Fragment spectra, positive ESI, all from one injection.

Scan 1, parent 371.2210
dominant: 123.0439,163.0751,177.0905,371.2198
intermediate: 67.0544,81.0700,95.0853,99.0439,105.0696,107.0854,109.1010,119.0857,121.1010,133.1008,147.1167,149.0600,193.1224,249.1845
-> Best ion formula, uncertain: C23H31O4+. Retention 5.7 min.
Assigned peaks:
- 371.2198 C23H31O4+ precursor
- 249.1845 C16H25O2+
- 193.1224 C12H17O2+
- 177.0905 C11H13O2+
- 163.0751 C10H11O2+
- 149.0600 C9H9O2+
- 147.1167 C11H15+
- 133.1008 C10H13+
- 123.0439 C7H7O2+
- 121.1010 C9H13+
- 119.0857 C9H11+
- 109.1010 C8H13+
- 107.0854 C8H11+
- 105.0696 C8H9+
- 99.0439 C5H7O2+
- 95.0853 C7H11+
- 81.0700 C6H9+
- 67.0544 C5H7+

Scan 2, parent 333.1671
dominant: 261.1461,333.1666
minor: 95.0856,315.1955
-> Composition C17H26NaO5+; not identified further. Retention 5.3 min.
Assigned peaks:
- 333.1666 C17H26NaO5+ precursor
- 261.1461 C14H22NaO3+ (C3H4O2 lost)
- 95.0856 C7H11+
Possible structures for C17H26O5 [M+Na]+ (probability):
- CC1CCC2C(C)C(CC=O)OC3OC4(C)CCC1C32OO4 0.07
- [3-(1,4-dihydroxybutan-2-yloxy)-1-adamantyl] prop-2-enoate, C=CC(=O)OC12CC3CC(C1)CC(OC(CO)CCO)(C3)C2 0.03
- [3-(2,4-dihydroxybutoxy)-1-adamantyl] prop-2-enoate, C=CC(=O)OC12CC3CC(CC(OCC(O)CCO)(C3)C1)C2 0.03
- not listed 0.87

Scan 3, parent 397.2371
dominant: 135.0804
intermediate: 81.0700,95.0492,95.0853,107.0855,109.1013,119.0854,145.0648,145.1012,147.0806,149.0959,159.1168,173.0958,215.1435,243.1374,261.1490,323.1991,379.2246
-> Composition C25H33O4+; not identified further. Retention 5.4 min.
Assigned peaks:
- 261.1490 C16H21O3+
- 243.1374 C16H19O2+
- 215.1435 C15H19O+
- 173.0958 C12H13O+
- 159.1168 C12H15+
- 149.0959 C10H13O+
- 147.0806 C10H11O+
- 145.1012 C11H13+
- 145.0648 C10H9O+
- 135.0804 C9H11O+
- 119.0854 C9H11+
- 109.1013 C8H13+
- 107.0855 C8H11+
- 95.0853 C7H11+
- 95.0492 C6H7O+
- 81.0700 C6H9+

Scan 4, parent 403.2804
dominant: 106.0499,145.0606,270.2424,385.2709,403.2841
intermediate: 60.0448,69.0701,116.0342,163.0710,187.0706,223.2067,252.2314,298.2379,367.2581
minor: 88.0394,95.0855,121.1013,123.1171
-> C20H39N2O6+; most likely C20H38N2O6 as [M+H]+. No structure assigned. Class: Carboxylic acids and derivatives. Retention 5.7 min.
Assigned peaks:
- 403.2841 C20H39N2O6+ precursor
- 367.2581 C20H35N2O4+ (2 H2O lost)
- 298.2379 C17H32NO3+
- 270.2424 C16H32NO2+
- 252.2314 C16H30NO+
- 187.0706 C7H11N2O4+
- 163.0710 C5H11N2O4+
- 145.0606 C5H9N2O3+
- 123.1171 C9H15+
- 121.1013 C9H13+
- 116.0342 C4H6NO3+
- 106.0499 C3H8NO3+
- 95.0855 C7H11+
- 88.0394 C3H6NO2+
- 69.0701 C5H9+
- 60.0448 C2H6NO+
Possible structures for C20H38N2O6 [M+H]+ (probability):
- CC(C)CCCCCCCCCC(O)CC(=O)NCC(=O)NC(CO)C(=O)O (in silico) 0.12
- CCCCCCCCCCCCC(O)CC(=O)NCC(=O)NC(CO)C(=O)O (in silico) 0.06
- not listed 0.82

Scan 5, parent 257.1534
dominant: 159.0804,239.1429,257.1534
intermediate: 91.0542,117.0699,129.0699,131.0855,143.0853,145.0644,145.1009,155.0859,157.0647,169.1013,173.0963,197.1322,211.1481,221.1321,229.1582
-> Composition C17H21O2+; not identified further. Retention 5.4 min.
Assigned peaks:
- 257.1534 C17H21O2+ precursor
- 239.1429 C17H19O+ (H2O lost)
- 229.1582 C16H21O+ (CO lost)
- 221.1321 C17H17+ (2 H2O lost)
- 211.1481 C16H19+ (CH2O2 lost)
- 197.1322 C15H17+ (C2H4O2 lost)
- 173.0963 C12H13O+ (C5H8O lost)
- 169.1013 C13H13+ (C4H8O2 lost)
- 159.0804 C11H11O+ (C6H10O lost)
- 157.0647 C11H9O+
- 155.0859 C12H11+
- 145.1009 C11H13+
- 145.0644 C10H9O+
- 143.0853 C11H11+
- 131.0855 C10H11+
- 129.0699 C10H9+
- 117.0699 C9H9+
- 91.0542 C7H7+

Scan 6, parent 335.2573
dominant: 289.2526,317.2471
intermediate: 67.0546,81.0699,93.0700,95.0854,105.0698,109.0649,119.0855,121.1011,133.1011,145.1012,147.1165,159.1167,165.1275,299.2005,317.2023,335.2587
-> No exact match. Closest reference: FA 18:2;O3 ([M+H-2H2O]+ 293.2111), shifted by +42.0470 (+C3H6). Ion formula C21H35O3+. The link is tentative. Retention 5.8 min.
Assigned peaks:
- 335.2587 C21H35O3+ precursor
- 317.2471 C21H33O2+ (H2O lost)
- 289.2526 C20H33O+ (CH2O2 lost)
- 165.1275 C11H17O+
- 159.1167 C12H15+
- 147.1165 C11H15+
- 145.1012 C11H13+
- 133.1011 C10H13+
- 121.1011 C9H13+
- 119.0855 C9H11+
- 109.0649 C7H9O+
- 105.0698 C8H9+
- 95.0854 C7H11+
- 93.0700 C7H9+
- 81.0699 C6H9+
- 67.0546 C5H7+

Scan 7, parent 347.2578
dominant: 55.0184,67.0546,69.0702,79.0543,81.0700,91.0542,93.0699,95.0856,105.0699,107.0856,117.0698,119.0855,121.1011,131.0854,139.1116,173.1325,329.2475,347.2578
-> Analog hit: Prostaglandin A1 | CCCCCC(O)C=CC1C=CC(=O)C1CCCCCCC(=O)O | [M+H-H2O]+ | delta +28.0313 | +C2H4. Ion formula C22H35O3+. The scaffold is a hypothesis. Retention 5.6 min.
Assigned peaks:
- 347.2578 C22H35O3+ precursor
- 329.2475 C22H33O2+ (H2O lost)
- 173.1325 C13H17+
- 131.0854 C10H11+
- 121.1011 C9H13+
- 119.0855 C9H11+
- 117.0698 C9H9+
- 107.0856 C8H11+
- 105.0699 C8H9+
- 95.0856 C7H11+
- 93.0699 C7H9+
- 91.0542 C7H7+
- 81.0700 C6H9+
- 79.0543 C6H7+
- 69.0702 C5H9+
- 67.0546 C5H7+
- 55.0184 C3H3O+

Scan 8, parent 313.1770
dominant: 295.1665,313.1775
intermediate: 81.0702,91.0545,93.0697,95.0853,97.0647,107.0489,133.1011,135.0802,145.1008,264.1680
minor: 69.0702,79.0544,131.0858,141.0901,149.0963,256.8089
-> Composition C18H26NaO3+; not identified further. Another ion of the same compound would help confirm this. Retention 5.7 min.
Assigned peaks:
- 313.1775 C18H26NaO3+ precursor
- 295.1665 C18H24NaO2+ (H2O lost)
- 149.0963 C10H13O+
- 145.1008 C11H13+
- 141.0901 C8H13O2+
- 135.0802 C9H11O+
- 133.1011 C10H13+
- 131.0858 C10H11+
- 107.0489 C7H7O+
- 97.0647 C6H9O+
- 95.0853 C7H11+
- 93.0697 C7H9+
- 91.0545 C7H7+
- 81.0702 C6H9+
- 79.0544 C6H7+
- 69.0702 C5H9+

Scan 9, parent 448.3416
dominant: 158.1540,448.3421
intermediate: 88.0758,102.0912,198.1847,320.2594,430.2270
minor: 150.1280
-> Composition C27H46NO4+; not identified further. Retention 5.3 min.
Assigned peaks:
- 448.3421 C27H46NO4+ precursor
- 198.1847 C12H24NO+
- 158.1540 C9H20NO+
- 150.1280 C10H16N+
- 102.0912 C5H12NO+
- 88.0758 C4H10NO+

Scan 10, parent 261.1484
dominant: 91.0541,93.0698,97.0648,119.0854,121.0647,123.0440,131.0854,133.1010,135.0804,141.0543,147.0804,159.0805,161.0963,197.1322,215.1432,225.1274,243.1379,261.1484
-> Composition C16H21O3+; not identified further. Retention 5.3 min.
Assigned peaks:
- 261.1484 C16H21O3+ precursor
- 243.1379 C16H19O2+ (H2O lost)
- 225.1274 C16H17O+ (2 H2O lost)
- 215.1432 C15H19O+ (CH2O2 lost)
- 197.1322 C15H17+ (CH2O2 + H2O lost)
- 161.0963 C11H13O+
- 159.0805 C11H11O+
- 147.0804 C10H11O+
- 141.0543 C7H9O3+
- 135.0804 C9H11O+
- 133.1010 C10H13+
- 131.0854 C10H11+
- 123.0440 C7H7O2+
- 121.0647 C8H9O+
- 119.0854 C9H11+
- 97.0648 C6H9O+
- 93.0698 C7H9+
- 91.0541 C7H7+

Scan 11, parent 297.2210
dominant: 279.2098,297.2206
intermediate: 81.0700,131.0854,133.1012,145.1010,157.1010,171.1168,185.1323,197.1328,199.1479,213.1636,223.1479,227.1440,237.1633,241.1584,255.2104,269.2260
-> Composition C21H29O+; not identified further. Retention 5.5 min.
Assigned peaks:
- 297.2206 C21H29O+ precursor
- 279.2098 C21H27+ (H2O lost)
- 269.2260 C20H29+ (CO lost)
- 255.2104 C19H27+ (C2H2O lost)
- 241.1584 C17H21O+ (C4H8 lost)
- 237.1633 C18H21+ (C3H8O lost)
- 223.1479 C17H19+ (C4H10O lost)
- 213.1636 C16H21+ (C5H8O lost)
- 199.1479 C15H19+ (C6H10O lost)
- 197.1328 C15H17+
- 185.1323 C14H17+
- 171.1168 C13H15+
- 157.1010 C12H13+
- 145.1010 C11H13+
- 133.1012 C10H13+
- 131.0854 C10H11+
- 81.0700 C6H9+

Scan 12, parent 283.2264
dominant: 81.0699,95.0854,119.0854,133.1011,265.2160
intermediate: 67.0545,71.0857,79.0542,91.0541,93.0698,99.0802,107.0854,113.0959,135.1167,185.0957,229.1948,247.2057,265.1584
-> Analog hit: FA 18:1;O2 | [M+H-H2O]+ | delta -14.0157 | -CH2. Ion formula C17H31O3+. The scaffold is a hypothesis. Retention 5.7 min.
Assigned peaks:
- 265.2160 C17H29O2+ (H2O lost)
- 247.2057 C17H27O+ (2 H2O lost)
- 229.1948 C17H25+ (3 H2O lost)
- 135.1167 C10H15+
- 133.1011 C10H13+
- 119.0854 C9H11+
- 113.0959 C7H13O+
- 107.0854 C8H11+
- 99.0802 C6H11O+
- 95.0854 C7H11+
- 93.0698 C7H9+
- 91.0541 C7H7+
- 81.0699 C6H9+
- 79.0542 C6H7+
- 71.0857 C5H11+
- 67.0545 C5H7+

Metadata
Source given for the study: environmental samples
MS platform: Q Exactive
Study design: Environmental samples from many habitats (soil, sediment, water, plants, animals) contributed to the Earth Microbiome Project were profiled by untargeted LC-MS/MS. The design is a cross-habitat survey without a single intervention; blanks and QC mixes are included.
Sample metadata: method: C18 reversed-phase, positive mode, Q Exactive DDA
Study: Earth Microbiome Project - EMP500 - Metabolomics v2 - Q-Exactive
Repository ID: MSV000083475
